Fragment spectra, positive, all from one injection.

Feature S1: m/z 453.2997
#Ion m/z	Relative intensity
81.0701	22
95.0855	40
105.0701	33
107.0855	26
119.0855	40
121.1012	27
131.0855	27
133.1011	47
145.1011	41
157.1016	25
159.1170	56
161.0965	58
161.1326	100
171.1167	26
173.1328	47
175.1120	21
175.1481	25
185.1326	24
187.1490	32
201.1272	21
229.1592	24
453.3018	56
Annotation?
Composition C29H41O4+; not identified further. Estimated probability 0.92. Retention 4.2 min.

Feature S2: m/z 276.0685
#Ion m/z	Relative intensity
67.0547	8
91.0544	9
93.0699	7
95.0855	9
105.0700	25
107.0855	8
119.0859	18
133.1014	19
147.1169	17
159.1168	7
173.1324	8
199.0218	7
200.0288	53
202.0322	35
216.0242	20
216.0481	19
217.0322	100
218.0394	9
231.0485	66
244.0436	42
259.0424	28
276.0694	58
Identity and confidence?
Composition C14H14NO3S+; not identified further. Estimated probability 0.90. Retention 4.2 min.

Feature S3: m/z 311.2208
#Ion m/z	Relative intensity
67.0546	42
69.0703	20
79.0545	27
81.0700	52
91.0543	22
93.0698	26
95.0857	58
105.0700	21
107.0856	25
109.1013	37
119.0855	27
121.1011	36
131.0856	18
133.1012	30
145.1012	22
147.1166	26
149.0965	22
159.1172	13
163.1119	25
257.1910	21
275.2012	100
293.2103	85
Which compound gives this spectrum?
Composition C18H31O4+; not identified further. Estimated probability 1.00. Retention 4.3 min.

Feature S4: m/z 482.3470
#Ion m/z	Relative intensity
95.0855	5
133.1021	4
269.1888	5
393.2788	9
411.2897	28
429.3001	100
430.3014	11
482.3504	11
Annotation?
C27H48NO6+; most likely C27H44O6 as [M+NH4]+. No structure assigned. Estimated probability 0.96. Retention 4.3 min.
Ranked candidates for C27H44O6 [M+NH4]+: Ecdysone, CC(C(O)CCC(C)(C)O)C1CCC2(O)C3=CC(=O)C4CC(O)C(O)CC4(C)C3CCC12C (13%); CC(=CCCC(C)C1CCC2C3C(O)C(O)C4CC(O)CCC4(C)C3CC(O)C12C)C(=O)O (4%); CC(CCCC(C)C1CCC2C3C(CCC12C)C1(C)CCC(O)(O)CC1=CC3(O)O)C(=O)O (3%); other (80%)

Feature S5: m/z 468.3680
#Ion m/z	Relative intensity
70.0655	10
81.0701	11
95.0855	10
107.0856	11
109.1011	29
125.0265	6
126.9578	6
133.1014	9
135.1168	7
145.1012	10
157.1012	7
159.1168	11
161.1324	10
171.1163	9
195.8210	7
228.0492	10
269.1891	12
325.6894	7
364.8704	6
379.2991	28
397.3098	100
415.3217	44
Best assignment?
Composition C27H50NO5+; not identified further. Estimated probability 1.00. Retention 4.3 min.

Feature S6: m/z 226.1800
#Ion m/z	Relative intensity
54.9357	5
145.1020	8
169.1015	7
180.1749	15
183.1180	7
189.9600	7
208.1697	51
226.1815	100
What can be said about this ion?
Composition C13H24NO2+; not identified further. Estimated probability 0.98. Retention 4.3 min.

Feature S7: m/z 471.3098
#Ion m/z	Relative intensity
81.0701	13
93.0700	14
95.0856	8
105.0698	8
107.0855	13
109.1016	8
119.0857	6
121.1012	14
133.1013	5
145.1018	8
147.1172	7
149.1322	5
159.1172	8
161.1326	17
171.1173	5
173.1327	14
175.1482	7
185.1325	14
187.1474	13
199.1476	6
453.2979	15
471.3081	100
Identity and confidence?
Composition C29H43O5+; not identified further. Estimated probability 0.99. Retention 4.4 min.

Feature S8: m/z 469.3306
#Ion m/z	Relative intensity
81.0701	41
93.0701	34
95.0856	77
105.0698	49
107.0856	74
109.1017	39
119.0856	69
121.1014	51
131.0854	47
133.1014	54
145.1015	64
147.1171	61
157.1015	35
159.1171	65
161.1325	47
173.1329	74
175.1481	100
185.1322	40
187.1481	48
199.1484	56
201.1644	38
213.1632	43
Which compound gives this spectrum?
[M+H]+ of C30H44O4; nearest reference CC1(C)C(=O)CCC2(C)C1CCC1(C)C2C(=O)CC2=C3CC(C)(C(=O)O)CCC3(C)CCC21C, or a close isomer. Retention 4.5 min.

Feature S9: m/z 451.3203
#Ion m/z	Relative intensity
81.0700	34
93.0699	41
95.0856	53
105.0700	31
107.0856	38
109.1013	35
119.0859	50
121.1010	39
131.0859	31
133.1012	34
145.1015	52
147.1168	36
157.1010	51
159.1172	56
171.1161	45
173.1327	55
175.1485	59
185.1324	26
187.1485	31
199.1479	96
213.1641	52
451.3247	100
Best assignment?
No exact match. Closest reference: Betulonic acid, C=C(C)C1CCC2(C(=O)O)CCC3(C)C(CCC4C5(C)CCC(=O)C(C)(C)C5CCC43C)C12 ([M+H]+ 455.3520), shifted by -4.0313 (-H4). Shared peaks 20, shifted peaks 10. Formula C30H42O3, [M+H]+. Reads as four fewer hydrogens (two more double bonds or rings). The scaffold is a hypothesis. Retention 4.5 min.

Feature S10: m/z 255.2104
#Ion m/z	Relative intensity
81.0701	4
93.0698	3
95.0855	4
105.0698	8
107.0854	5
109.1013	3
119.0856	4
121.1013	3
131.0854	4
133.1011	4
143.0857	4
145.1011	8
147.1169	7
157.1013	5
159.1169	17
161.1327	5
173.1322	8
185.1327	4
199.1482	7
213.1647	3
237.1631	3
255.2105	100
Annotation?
Composition C19H27+; not identified further. Estimated probability 0.96. Retention 4.5 min.

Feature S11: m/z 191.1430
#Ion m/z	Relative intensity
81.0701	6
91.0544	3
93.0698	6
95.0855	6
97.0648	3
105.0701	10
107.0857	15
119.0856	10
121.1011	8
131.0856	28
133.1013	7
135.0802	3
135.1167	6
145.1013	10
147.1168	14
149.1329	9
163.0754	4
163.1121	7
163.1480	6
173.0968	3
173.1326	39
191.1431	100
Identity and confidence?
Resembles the [M+H-2H2O]+ spectrum of 5-hydroxyculmorin (CC1(C)C(O)CCC2(C)C3C(O)CC2(C)C(O)C31, m/z 219.1743); the precursor differs by -C2H4. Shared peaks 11, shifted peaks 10. That gives C13H19O+. The scaffold is a hypothesis. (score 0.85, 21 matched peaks). Retention 4.6 min.

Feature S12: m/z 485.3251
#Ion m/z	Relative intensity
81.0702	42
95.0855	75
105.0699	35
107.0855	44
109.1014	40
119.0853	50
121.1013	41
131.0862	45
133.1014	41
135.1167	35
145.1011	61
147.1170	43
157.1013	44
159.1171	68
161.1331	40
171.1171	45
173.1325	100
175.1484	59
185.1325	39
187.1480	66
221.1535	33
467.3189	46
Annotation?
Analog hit: Asiatic Acid | CC1CCC2(C(=O)O)CCC3(C)C(=CCC4C5(C)CC(O)C(O)C(C)(CO)C5CCC43C)C2C1C | [M+H-H2O]+ | delta +13.9793 | +O -H2. (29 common, 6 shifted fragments) Ion formula C30H45O5+. Suggests CH2 oxidized to a carbonyl. Treat the relationship as a lead only. Retention 4.6 min.

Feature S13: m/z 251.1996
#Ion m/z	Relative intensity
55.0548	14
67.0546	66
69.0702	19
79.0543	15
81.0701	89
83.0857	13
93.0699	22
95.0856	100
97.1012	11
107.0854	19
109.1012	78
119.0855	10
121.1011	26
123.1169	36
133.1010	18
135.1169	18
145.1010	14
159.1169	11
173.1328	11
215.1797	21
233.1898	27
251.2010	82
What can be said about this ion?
Composition C16H27O2+; not identified further. Class: Fatty Acyls. Estimated probability 1.00. Retention 4.7 min.

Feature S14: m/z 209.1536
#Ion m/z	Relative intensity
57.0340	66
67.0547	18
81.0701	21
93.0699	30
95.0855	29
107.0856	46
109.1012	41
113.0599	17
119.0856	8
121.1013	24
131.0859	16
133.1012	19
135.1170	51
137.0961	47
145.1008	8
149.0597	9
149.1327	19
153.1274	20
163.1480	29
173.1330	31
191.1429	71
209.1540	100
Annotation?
Composition C13H21O2+; not identified further. Estimated probability 1.00. Retention 4.7 min.

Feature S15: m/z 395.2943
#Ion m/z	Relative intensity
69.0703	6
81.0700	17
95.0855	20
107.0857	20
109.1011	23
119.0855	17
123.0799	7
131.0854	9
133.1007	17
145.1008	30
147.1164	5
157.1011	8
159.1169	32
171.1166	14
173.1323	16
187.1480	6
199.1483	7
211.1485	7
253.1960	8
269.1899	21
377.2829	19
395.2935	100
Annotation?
Composition C27H39O2+; not identified further. Estimated probability 1.00. Retention 4.8 min.

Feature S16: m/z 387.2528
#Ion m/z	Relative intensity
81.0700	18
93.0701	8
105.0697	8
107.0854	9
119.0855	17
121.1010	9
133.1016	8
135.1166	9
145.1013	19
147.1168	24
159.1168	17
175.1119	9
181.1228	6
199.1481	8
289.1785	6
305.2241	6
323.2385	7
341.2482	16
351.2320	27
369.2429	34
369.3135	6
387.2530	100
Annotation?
Composition C24H35O4+; not identified further. Estimated probability 1.00. Retention 4.8 min.

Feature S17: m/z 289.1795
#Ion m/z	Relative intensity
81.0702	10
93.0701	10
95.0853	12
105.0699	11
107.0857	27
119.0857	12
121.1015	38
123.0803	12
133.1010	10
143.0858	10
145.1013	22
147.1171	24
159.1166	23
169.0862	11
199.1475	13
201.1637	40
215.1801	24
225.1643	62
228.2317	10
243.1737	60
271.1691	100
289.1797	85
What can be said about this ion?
Level 3: related to the [M+H]+ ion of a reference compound, C=C1CCC2C(C)(CO)C(O)CCC2(C)C1C=CC1=CCOC1=O, with -C2H4O (-44.0262 Da). (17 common, 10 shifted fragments) That gives C18H24O3 ([M+H]+). The formula is firmer than the structure. Retention 4.9 min.

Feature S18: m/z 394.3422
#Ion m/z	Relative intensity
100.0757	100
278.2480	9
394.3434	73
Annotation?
C23H44N3O2+; most likely C23H43N3O2 as [M+H]+. No structure assigned. Estimated probability 0.96. Retention 4.9 min.
Ranked candidates for C23H43N3O2 [M+H]+: CCCCCC=CCC=CCCCC(=O)NCCCCNCCCNC(C)=O (in silico) (15%); other (85%)

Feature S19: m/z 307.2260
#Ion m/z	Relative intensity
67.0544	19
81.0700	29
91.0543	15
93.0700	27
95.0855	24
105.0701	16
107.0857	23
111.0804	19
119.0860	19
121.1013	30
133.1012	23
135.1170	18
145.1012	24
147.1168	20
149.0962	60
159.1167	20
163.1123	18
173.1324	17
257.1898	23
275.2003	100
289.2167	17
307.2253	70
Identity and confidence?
Composition C19H31O3+; not identified further. Estimated probability 1.00. Retention 4.9 min.
Ranked candidates for C19H30O3 [M+H]+: CCC=CCC1C(=O)C=CC1CCCCCCCC(=O)OC (10%); other (90%)

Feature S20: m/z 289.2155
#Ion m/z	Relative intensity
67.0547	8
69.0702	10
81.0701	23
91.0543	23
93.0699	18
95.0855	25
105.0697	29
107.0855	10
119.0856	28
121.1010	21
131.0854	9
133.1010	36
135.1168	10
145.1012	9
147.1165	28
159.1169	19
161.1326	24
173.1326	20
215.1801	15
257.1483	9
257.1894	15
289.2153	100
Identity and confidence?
Composition C19H29O2+; not identified further. Estimated probability 1.00. Retention 4.9 min.

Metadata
Organism: Mus musculus
Mass spectrometer: Q Exactive
Preparation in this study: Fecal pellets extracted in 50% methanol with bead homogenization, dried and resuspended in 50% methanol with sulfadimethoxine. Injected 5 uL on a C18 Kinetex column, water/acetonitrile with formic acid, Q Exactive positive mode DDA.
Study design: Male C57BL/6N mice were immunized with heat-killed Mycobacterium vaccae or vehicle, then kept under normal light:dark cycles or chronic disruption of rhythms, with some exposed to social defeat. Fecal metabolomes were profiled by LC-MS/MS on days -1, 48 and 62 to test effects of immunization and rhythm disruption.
Treatment: vehicle (borate-buffered saline)
Social defeat: SHC
Material: feces
Setting: normal light:dark cycle
Method: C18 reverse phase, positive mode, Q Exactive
Time: day -1
Latitude and longitude as deposited: 40.10 N, 107.25 W
Strain: C57BL/6N
Study: ONR Primary - Stool
